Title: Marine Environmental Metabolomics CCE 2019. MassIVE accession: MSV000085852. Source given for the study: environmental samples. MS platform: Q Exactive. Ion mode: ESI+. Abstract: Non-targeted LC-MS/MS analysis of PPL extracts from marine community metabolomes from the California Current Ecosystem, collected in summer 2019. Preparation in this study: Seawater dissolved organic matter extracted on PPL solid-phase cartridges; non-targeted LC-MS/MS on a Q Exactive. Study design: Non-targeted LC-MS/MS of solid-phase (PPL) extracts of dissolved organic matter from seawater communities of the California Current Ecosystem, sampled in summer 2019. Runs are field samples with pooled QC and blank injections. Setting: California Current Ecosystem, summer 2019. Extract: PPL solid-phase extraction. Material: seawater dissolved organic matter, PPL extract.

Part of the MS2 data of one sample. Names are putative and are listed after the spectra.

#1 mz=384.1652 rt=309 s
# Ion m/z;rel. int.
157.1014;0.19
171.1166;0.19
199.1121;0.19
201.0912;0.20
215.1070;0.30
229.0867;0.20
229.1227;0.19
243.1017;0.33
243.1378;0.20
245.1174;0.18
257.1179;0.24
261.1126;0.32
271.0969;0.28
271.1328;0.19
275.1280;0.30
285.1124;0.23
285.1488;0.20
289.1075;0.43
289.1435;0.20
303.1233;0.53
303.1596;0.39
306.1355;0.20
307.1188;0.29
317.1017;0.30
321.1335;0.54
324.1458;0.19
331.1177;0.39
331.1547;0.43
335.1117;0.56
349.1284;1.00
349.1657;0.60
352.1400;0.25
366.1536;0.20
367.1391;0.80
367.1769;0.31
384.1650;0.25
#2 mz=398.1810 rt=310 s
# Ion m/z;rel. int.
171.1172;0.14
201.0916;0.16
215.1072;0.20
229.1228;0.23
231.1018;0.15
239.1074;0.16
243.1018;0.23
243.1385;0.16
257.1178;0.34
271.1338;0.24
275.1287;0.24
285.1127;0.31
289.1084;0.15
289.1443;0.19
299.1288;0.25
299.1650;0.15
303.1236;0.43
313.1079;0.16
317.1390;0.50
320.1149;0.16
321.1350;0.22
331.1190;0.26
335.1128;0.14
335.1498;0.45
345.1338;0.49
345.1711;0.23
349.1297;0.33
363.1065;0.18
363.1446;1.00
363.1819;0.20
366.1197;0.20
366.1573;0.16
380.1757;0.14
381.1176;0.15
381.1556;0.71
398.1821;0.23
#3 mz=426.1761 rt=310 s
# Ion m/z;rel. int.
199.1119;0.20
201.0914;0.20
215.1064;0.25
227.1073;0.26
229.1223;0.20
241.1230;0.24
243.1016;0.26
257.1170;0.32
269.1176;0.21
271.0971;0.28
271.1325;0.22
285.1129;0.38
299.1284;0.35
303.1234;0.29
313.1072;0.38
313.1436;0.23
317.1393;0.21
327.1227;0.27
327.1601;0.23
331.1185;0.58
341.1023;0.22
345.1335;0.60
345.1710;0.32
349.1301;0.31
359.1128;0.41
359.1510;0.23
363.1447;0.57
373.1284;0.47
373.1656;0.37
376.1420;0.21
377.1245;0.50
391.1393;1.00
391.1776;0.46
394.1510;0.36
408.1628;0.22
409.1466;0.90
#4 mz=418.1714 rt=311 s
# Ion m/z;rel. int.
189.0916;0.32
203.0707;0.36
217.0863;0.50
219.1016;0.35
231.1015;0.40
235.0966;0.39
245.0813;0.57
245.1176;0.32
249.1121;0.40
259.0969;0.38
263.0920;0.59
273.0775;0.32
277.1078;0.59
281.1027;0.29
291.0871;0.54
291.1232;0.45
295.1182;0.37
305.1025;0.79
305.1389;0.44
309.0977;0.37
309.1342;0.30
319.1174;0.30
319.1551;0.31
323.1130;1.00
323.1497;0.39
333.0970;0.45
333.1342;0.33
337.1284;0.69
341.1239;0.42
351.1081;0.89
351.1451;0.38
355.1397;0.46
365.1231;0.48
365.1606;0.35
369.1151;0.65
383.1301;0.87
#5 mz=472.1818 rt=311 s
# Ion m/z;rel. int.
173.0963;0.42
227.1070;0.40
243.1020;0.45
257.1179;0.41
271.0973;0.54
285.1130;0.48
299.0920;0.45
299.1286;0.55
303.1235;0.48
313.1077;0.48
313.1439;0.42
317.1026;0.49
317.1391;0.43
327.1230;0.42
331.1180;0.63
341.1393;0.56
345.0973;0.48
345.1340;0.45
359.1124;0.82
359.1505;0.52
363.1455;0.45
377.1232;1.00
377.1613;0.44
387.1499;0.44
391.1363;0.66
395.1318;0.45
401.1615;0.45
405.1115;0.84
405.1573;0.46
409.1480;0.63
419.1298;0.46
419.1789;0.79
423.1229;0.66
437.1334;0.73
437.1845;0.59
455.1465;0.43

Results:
1 (384.1652): The ion is C18H26NO8+.
Peaks: 157.1014 = C12H13+; 171.1166 = C13H15+; 199.1121 = C14H15O+; 201.0912 = C13H13O2+; 215.1070 = C14H15O2+; 229.1227 = C15H17O2+; 243.1017 = C15H15O3+; 245.1174 = C15H17O3+; 257.1179 = C16H17O3+; 261.1126 = C15H17O4+; 271.0969 = C16H15O4+; 275.1280 = C16H19O4+; 285.1124 = C17H17O4+; 289.1075 = C16H17O5+; 289.1435 = C17H21O4+; 303.1233 = C17H19O5+; 306.1355 = C16H20NO5+; 307.1188 = C16H19O6+; 321.1335 = C17H21O6+; 324.1458 = C16H22NO6+; 331.1177 = C18H19O6+; 349.1284 = C18H21O7+; 352.1400 = C17H22NO7+; 367.1391 = C18H23O8+; 384.1650 = C18H26NO8+ (precursor)
2 (398.1810): Ion C19H28NO8+, likely [M+NH4]+ of C19H24O8; structure open.
Peaks: 171.1172 = C13H15+; 201.0916 = C13H13O2+; 215.1072 = C14H15O2+; 229.1228 = C15H17O2+; 231.1018 = C14H15O3+; 239.1074 = C16H15O2+; 243.1385 = C16H19O2+; 257.1178 = C16H17O3+; 271.1338 = C17H19O3+; 275.1287 = C16H19O4+; 285.1127 = C17H17O4+; 289.1084 = C16H17O5+; 289.1443 = C17H21O4+; 299.1288 = C18H19O4+; 303.1236 = C17H19O5+; 313.1079 = C18H17O5+; 317.1390 = C18H21O5+; 320.1149 = C16H18NO6+; 321.1350 = C17H21O6+; 331.1190 = C18H19O6+; 335.1128 = C17H19O7+; 335.1498 = C18H23O6+; 345.1338 = C19H21O6+; 349.1297 = C18H21O7+; 363.1446 = C19H23O7+; 366.1573 = C18H24NO7+; 381.1556 = C19H25O8+; 398.1821 = C19H28NO8+ (precursor)
3 (426.1761): The ion is C20H28NO9+.
Peaks: 199.1119 = C14H15O+; 201.0914 = C13H13O2+; 215.1064 = C14H15O2+; 227.1073 = C15H15O2+; 229.1223 = C15H17O2+; 241.1230 = C16H17O2+; 243.1016 = C15H15O3+; 269.1176 = C17H17O3+; 285.1129 = C17H17O4+; 299.1284 = C18H19O4+; 303.1234 = C17H19O5+; 313.1072 = C18H17O5+; 313.1436 = C19H21O4+; 317.1393 = C18H21O5+; 327.1227 = C19H19O5+; 331.1185 = C18H19O6+; 341.1023 = C19H17O6+; 345.1335 = C19H21O6+; 349.1301 = C18H21O7+; 359.1128 = C19H19O7+; 363.1447 = C19H23O7+; 373.1284 = C20H21O7+; 377.1245 = C19H21O8+; 391.1393 = C20H23O8+; 394.1510 = C19H24NO8+
4 (418.1714): Ion C18H28NO10+, likely [M+NH4]+ of C18H24O10; structure open.
Peaks: 189.0916 = C12H13O2+; 203.0707 = C12H11O3+; 217.0863 = C13H13O3+; 219.1016 = C13H15O3+; 235.0966 = C13H15O4+; 245.1176 = C15H17O3+; 249.1121 = C14H17O4+; 259.0969 = C15H15O4+; 273.0775 = C15H13O5+; 277.1078 = C15H17O5+; 281.1027 = C14H17O6+; 291.0871 = C15H15O6+; 291.1232 = C16H19O5+; 295.1182 = C15H19O6+; 305.1025 = C16H17O6+; 305.1389 = C17H21O5+; 309.0977 = C15H17O7+; 309.1342 = C16H21O6+; 323.1130 = C16H19O7+; 323.1497 = C17H23O6+; 333.0970 = C17H17O7+; 337.1284 = C17H21O7+; 341.1239 = C16H21O8+; 351.1081 = C17H19O8+; 355.1397 = C17H23O8+; 365.1231 = C18H21O8+
5 (472.1818): The ion is C21H30NO11+.
Peaks: 173.0963 = C12H13O+; 227.1070 = C15H15O2+; 243.1020 = C15H15O3+; 257.1179 = C16H17O3+; 299.1286 = C18H19O4+; 303.1235 = C17H19O5+; 313.1077 = C18H17O5+; 313.1439 = C19H21O4+; 317.1391 = C18H21O5+; 327.1230 = C19H19O5+; 331.1180 = C18H19O6+; 341.1393 = C20H21O5+; 345.0973 = C18H17O7+; 345.1340 = C19H21O6+; 359.1505 = C20H23O6+; 363.1455 = C19H23O7+; 377.1232 = C19H21O8+; 377.1613 = C20H25O7+; 419.1789 = C18H29NO10+•
